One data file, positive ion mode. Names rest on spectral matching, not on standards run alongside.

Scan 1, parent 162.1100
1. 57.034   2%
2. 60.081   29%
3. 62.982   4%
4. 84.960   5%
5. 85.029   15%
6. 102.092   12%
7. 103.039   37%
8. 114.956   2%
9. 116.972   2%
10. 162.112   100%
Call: The ion is C7H16NO3+. tR 0.5 min.
Fragment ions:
  57.034 C3H5O+ loss of C4H11NO2
  60.081 C3H10N+ loss of C4H6O3
  85.029 C4H5O2+ loss of C3H11NO
  102.092 C5H12NO+ loss of C2H4O2
  103.039 C4H7O3+ loss of C3H9N
  162.112 precursor

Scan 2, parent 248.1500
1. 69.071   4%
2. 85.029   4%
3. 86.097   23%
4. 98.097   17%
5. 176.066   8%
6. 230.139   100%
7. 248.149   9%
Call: C11H22NO5+; most likely C11H21NO5 as [M+H]+. No structure assigned. tR 0.5 min.
Possible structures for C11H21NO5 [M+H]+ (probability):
  OCC1OC(O)(CN2CCCCC2)C(O)C1O 0.12
  2-(hydroxymethyl)-6-piperidin-1-yloxane-3,4,5-triol, OCC1OC(N2CCCCC2)C(O)C(O)C1O 0.05
  not listed 0.83
Fragment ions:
  69.071 C5H9+ loss of C6H13NO5
  85.029 C4H5O2+ loss of C7H17NO3
  86.097 C5H12N+ loss of C6H10O5
  98.097 C6H12N+ loss of C5H10O5
  230.139 C11H20NO4+ loss of H2O
  248.149 precursor

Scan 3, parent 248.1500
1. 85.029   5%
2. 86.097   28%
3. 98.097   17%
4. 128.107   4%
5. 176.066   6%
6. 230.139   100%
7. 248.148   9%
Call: C11H22NO5+; most likely C11H21NO5 as [M+H]+. No structure assigned. tR 0.6 min.
Possible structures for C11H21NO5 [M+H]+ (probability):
  OCC1OC(O)(CN2CCCCC2)C(O)C1O 0.12
  2-(hydroxymethyl)-6-piperidin-1-yloxane-3,4,5-triol, OCC1OC(N2CCCCC2)C(O)C(O)C1O 0.05
  not listed 0.83
Fragment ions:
  85.029 C4H5O2+ loss of C7H17NO3
  86.097 C5H12N+ loss of C6H10O5
  98.097 C6H12N+ loss of C5H10O5
  128.107 C7H14NO+ loss of C4H8O4
  230.139 C11H20NO4+ loss of H2O
  248.148 precursor

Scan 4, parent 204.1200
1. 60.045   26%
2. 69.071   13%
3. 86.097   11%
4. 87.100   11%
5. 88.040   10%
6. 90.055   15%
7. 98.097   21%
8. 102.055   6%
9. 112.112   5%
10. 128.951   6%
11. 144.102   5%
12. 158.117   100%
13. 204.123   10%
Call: The ion is C9H18NO4+. tR 0.6 min.
Fragment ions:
  60.045 C2H6NO+ loss of C7H12O3
  69.071 C5H9+ loss of C4H9NO4
  86.097 C5H12N+ loss of C4H6O4
  88.040 C3H6NO2+ loss of C6H12O2
  90.055 C3H8NO2+ loss of C6H10O2
  98.097 C6H12N+ loss of C3H6O4
  102.055 C4H8NO2+ loss of C5H10O2
  112.112 C7H14N+ loss of C2H4O4
  144.102 C7H14NO2+ loss of C2H4O2
  158.117 C8H16NO2+ loss of CH2O2
  204.123 precursor

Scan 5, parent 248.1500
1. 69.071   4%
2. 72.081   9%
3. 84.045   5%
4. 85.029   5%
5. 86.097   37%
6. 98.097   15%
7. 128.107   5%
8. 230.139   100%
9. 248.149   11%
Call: C11H22NO5+; most likely C11H21NO5 as [M+H]+. No structure assigned. tR 0.6 min.
Possible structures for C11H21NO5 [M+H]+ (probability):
  OCC1OC(O)(CN2CCCCC2)C(O)C1O 0.12
  2-(hydroxymethyl)-6-piperidin-1-yloxane-3,4,5-triol, OCC1OC(N2CCCCC2)C(O)C(O)C1O 0.05
  not listed 0.83
Fragment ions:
  69.071 C5H9+ loss of C6H13NO5
  72.081 C4H10N+ loss of C7H12O5
  84.045 C4H6NO+ loss of C7H16O4
  85.029 C4H5O2+ loss of C7H17NO3
  86.097 C5H12N+ loss of C6H10O5
  98.097 C6H12N+ loss of C5H10O5
  128.107 C7H14NO+ loss of C4H8O4
  230.139 C11H20NO4+ loss of H2O
  248.149 precursor

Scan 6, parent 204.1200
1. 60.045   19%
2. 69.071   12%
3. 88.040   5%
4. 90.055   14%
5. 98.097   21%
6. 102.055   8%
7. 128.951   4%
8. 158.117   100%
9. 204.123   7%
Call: The ion is C9H18NO4+. tR 0.6 min.
Fragment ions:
  60.045 C2H6NO+ loss of C7H12O3
  69.071 C5H9+ loss of C4H9NO4
  88.040 C3H6NO2+ loss of C6H12O2
  90.055 C3H8NO2+ loss of C6H10O2
  98.097 C6H12N+ loss of C3H6O4
  102.055 C4H8NO2+ loss of C5H10O2
  158.117 C8H16NO2+ loss of CH2O2
  204.123 precursor

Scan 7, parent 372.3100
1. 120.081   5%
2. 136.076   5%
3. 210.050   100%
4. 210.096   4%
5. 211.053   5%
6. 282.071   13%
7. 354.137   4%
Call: No confident match or formula. tR 0.8 min.

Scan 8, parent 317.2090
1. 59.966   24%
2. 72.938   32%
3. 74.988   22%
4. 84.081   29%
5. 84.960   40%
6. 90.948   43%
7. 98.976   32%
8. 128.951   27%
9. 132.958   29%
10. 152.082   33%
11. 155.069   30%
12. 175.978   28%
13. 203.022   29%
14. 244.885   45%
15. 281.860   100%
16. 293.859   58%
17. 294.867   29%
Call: Not annotated. tR 1.0 min.

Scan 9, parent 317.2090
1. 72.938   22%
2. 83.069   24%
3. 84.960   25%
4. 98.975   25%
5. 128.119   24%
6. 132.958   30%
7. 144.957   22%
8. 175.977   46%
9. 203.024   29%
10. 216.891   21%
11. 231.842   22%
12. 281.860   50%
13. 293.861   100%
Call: Not annotated. tR 1.1 min.

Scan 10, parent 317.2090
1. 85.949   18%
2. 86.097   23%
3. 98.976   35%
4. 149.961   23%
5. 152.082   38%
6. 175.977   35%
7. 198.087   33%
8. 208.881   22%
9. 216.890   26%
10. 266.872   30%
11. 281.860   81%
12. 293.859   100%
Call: No confident match or formula. tR 1.1 min.

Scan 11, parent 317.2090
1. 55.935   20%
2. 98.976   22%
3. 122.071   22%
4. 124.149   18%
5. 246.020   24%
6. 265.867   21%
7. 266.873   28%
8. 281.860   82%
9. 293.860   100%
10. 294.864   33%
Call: No annotation. tR 1.3 min.

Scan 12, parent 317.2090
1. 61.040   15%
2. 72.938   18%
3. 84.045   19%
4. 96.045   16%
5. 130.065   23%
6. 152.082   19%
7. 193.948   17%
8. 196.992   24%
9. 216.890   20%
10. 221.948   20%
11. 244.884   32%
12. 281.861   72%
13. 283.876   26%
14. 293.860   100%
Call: Unknown. tR 1.3 min.

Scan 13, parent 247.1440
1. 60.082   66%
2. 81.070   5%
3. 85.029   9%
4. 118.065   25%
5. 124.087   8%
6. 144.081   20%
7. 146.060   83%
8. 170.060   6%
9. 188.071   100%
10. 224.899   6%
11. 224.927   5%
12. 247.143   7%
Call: C14H18N2O2, seen as [M+H]+. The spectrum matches Hypaphorine, C[N+](C)(C)C(Cc1c[nH]c2ccccc12)C(=O)[O-] (MSI level 2). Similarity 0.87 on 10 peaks. tR 1.8 min.
Fragment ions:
  60.082 C3H10N+ protonated trimethylamine
  118.065 C8H8N+ (piece *c1c[nH]c2ccccc12)
  144.081 C10H10N+ loss of C4H9NO2
  146.060 C9H8NO+ loss of C5H11NO
  170.060 C11H8NO+ loss of C3H11NO
  188.071 C11H10NO2+ loss of C3H9N
  247.143 precursor

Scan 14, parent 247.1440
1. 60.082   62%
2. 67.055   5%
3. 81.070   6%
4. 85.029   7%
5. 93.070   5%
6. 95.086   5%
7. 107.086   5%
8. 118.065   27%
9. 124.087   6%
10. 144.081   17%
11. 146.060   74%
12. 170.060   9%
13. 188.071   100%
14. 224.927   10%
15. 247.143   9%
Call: Level 2: Hypaphorine | C14H18N2O2 | [M+H]+ | c1ccc2[nH]cc(CC(C(=O)[O-])[N+](C)(C)C)c2c1. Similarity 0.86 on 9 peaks. tR 1.8 min.
Fragment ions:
  60.082 C3H10N+ protonated trimethylamine
  118.065 C8H8N+ (piece *c1c[nH]c2ccccc12)
  144.081 C10H10N+ loss of C4H9NO2
  146.060 C9H8NO+ loss of C5H11NO
  170.060 C11H8NO+ loss of C3H11NO
  188.071 C11H10NO2+ loss of C3H9N
  247.143 precursor

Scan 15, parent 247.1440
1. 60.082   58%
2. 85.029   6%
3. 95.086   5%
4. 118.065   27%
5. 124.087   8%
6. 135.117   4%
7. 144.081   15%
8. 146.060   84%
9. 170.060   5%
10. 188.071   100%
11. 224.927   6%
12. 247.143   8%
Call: Level 2: Hypaphorine | C14H18N2O2 | [M+H]+ | C[N+](C)(C)C(Cc1c[nH]c2ccccc12)C(=O)[O-]. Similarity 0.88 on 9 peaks. tR 1.9 min.
Fragment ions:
  60.082 C3H10N+ protonated trimethylamine
  118.065 C8H8N+ (piece *c1c[nH]c2ccccc12)
  144.081 C10H10N+ loss of C4H9NO2
  146.060 C9H8NO+ loss of C5H11NO
  170.060 C11H8NO+ loss of C3H11NO
  188.071 C11H10NO2+ loss of C3H9N
  247.143 precursor

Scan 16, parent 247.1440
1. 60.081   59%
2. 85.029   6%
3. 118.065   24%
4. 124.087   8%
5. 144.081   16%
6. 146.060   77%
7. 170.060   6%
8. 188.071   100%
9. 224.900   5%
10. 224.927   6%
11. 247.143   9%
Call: [M+H]+ of Hypaphorine (C14H18N2O2); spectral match. C[N+](C)(C)C(Cc1c[nH]c2ccccc12)C(=O)[O-]. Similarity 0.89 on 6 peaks. tR 1.9 min.
Fragment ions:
  60.081 C3H10N+ protonated trimethylamine
  118.065 C8H8N+ (piece *c1c[nH]c2ccccc12)
  144.081 C10H10N+ loss of C4H9NO2
  146.060 C9H8NO+ loss of C5H11NO
  170.060 C11H8NO+ loss of C3H11NO
  188.071 C11H10NO2+ loss of C3H9N
  247.143 precursor

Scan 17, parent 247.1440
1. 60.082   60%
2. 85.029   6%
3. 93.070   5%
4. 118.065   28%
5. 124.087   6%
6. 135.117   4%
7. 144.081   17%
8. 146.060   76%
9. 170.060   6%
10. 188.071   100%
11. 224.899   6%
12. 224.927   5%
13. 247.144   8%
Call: [M+H]+, C14H18N2O2, C[N+](C)(C)C(Cc1c[nH]c2ccccc12)C(=O)[O-], Hypaphorine [level 2]. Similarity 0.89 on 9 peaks. tR 1.9 min.
Fragment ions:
  60.082 C3H10N+ protonated trimethylamine
  118.065 C8H8N+ (piece *c1c[nH]c2ccccc12)
  144.081 C10H10N+ loss of C4H9NO2
  146.060 C9H8NO+ loss of C5H11NO
  170.060 C11H8NO+ loss of C3H11NO
  188.071 C11H10NO2+ loss of C3H9N
  247.144 precursor

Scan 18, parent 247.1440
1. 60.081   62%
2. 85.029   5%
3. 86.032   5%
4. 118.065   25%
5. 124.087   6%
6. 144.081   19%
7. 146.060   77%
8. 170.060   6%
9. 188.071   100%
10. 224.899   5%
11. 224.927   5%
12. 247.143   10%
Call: [M+H]+ of Hypaphorine (C14H18N2O2); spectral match. C[N+](C)(C)C(Cc1c[nH]c2ccccc12)C(=O)[O-]. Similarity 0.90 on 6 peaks. tR 1.9 min.
Fragment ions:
  60.081 C3H10N+ protonated trimethylamine
  118.065 C8H8N+ (piece *c1c[nH]c2ccccc12)
  144.081 C10H10N+ loss of C4H9NO2
  146.060 C9H8NO+ loss of C5H11NO
  170.060 C11H8NO+ loss of C3H11NO
  188.071 C11H10NO2+ loss of C3H9N
  247.143 precursor

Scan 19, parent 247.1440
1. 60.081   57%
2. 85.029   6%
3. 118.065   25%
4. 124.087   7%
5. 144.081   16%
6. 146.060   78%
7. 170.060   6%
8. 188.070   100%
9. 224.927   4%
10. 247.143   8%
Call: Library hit: Hypaphorine; C14H18N2O2; [M+H]+; C[N+](C)(C)C(Cc1c[nH]c2ccccc12)C(=O)[O-]. Stereochemistry is not determined. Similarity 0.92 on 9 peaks. tR 1.9 min.
Fragment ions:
  60.081 C3H10N+ protonated trimethylamine
  118.065 C8H8N+ (piece *c1c[nH]c2ccccc12)
  144.081 C10H10N+ loss of C4H9NO2
  146.060 C9H8NO+ loss of C5H11NO
  170.060 C11H8NO+ loss of C3H11NO
  188.070 C11H10NO2+ loss of C3H9N
  247.143 precursor

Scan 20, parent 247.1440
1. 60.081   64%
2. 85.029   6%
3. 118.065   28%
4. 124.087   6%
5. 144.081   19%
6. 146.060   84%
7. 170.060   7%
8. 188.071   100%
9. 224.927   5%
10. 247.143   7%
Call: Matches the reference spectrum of Hypaphorine. Formula C14H18N2O2, ion [M+H]+, structure C[N+](C)(C)C(Cc1c[nH]c2ccccc12)C(=O)[O-]. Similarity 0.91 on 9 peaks. tR 2.0 min.
Fragment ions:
  60.081 C3H10N+ protonated trimethylamine
  118.065 C8H8N+ (piece *c1c[nH]c2ccccc12)
  144.081 C10H10N+ loss of C4H9NO2
  146.060 C9H8NO+ loss of C5H11NO
  170.060 C11H8NO+ loss of C3H11NO
  188.071 C11H10NO2+ loss of C3H9N
  247.143 precursor

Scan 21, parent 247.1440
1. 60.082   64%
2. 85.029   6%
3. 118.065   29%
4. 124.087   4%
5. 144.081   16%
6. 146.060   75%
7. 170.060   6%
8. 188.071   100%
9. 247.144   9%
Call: Level 2: Hypaphorine | C14H18N2O2 | [M+H]+ | C[N+](C)(C)C(Cc1c[nH]c2ccccc12)C(=O)[O-] A positional isomer or stereoisomer could give the same spectrum. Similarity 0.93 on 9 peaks. tR 2.0 min.
Fragment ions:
  60.082 C3H10N+ protonated trimethylamine
  118.065 C8H8N+ (piece *c1c[nH]c2ccccc12)
  144.081 C10H10N+ loss of C4H9NO2
  146.060 C9H8NO+ loss of C5H11NO
  170.060 C11H8NO+ loss of C3H11NO
  188.071 C11H10NO2+ loss of C3H9N
  247.144 precursor

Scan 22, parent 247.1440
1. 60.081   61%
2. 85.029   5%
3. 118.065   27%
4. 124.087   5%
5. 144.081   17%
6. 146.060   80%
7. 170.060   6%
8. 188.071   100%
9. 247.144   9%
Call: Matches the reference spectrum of Hypaphorine. Formula C14H18N2O2, ion [M+H]+, structure C[N+](C)(C)C(Cc1c[nH]c2ccccc12)C(=O)[O-]. Regioisomers cannot be ruled out by MS2. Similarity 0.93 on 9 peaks. tR 2.0 min.
Fragment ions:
  60.081 C3H10N+ protonated trimethylamine
  118.065 C8H8N+ (piece *c1c[nH]c2ccccc12)
  144.081 C10H10N+ loss of C4H9NO2
  146.060 C9H8NO+ loss of C5H11NO
  170.060 C11H8NO+ loss of C3H11NO
  188.071 C11H10NO2+ loss of C3H9N
  247.144 precursor

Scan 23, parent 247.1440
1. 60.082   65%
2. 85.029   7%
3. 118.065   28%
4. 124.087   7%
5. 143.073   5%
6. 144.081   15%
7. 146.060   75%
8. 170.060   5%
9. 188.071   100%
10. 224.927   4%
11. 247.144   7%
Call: C14H18N2O2, seen as [M+H]+. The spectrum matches Hypaphorine, C[N+](C)(C)C(Cc1c[nH]c2ccccc12)C(=O)[O-] (MSI level 2). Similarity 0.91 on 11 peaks. tR 2.1 min.
Fragment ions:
  60.082 C3H10N+ protonated trimethylamine
  118.065 C8H8N+ (piece *c1c[nH]c2ccccc12)
  144.081 C10H10N+ loss of C4H9NO2
  146.060 C9H8NO+ loss of C5H11NO
  170.060 C11H8NO+ loss of C3H11NO
  188.071 C11H10NO2+ loss of C3H9N
  247.144 precursor

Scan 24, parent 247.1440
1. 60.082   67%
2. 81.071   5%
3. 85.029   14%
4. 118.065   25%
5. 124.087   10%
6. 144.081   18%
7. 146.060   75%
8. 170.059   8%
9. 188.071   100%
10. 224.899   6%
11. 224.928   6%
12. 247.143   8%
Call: Level 2: Hypaphorine | C14H18N2O2 | [M+H]+ | C(Cc1c[nH]c2ccccc12)(C(=O)[O-])[N+](C)(C)C A positional isomer or stereoisomer could give the same spectrum. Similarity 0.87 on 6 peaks. tR 2.1 min.
Fragment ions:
  60.082 C3H10N+ protonated trimethylamine
  118.065 C8H8N+ (piece *c1c[nH]c2ccccc12)
  144.081 C10H10N+ loss of C4H9NO2
  146.060 C9H8NO+ loss of C5H11NO
  170.059 C11H8NO+ loss of C3H11NO
  188.071 C11H10NO2+ loss of C3H9N
  247.143 precursor

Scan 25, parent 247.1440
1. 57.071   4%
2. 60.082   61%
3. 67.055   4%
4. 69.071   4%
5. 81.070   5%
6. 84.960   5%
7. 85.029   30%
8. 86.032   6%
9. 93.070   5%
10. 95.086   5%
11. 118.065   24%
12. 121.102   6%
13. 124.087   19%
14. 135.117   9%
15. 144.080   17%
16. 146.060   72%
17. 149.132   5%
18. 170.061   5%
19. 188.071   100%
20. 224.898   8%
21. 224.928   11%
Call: Formula C14H18N2O2, ion [M+H]+. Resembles Hypaphorine (C[N+](C)(C)C(Cc1c[nH]c2ccccc12)C(=O)[O-]) but not peak for peak; possibly an isomer. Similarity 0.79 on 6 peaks. tR 2.1 min.
Fragment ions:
  60.082 C3H10N+ loss of C11H9NO2
  118.065 C8H8N+ loss of C6H11NO2
  144.080 C10H10N+ loss of C4H9NO2
  146.060 C9H8NO+ loss of C5H11NO
  170.061 C11H8NO+ loss of C3H11NO
  188.071 C11H10NO2+ loss of C3H9N

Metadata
Source: Papio
Mass spectrometer: Q Exactive
Preparation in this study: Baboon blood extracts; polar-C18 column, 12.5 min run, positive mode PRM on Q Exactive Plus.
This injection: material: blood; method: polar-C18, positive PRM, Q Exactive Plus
Title: Massive UTEP BB Pos PRM 04192019
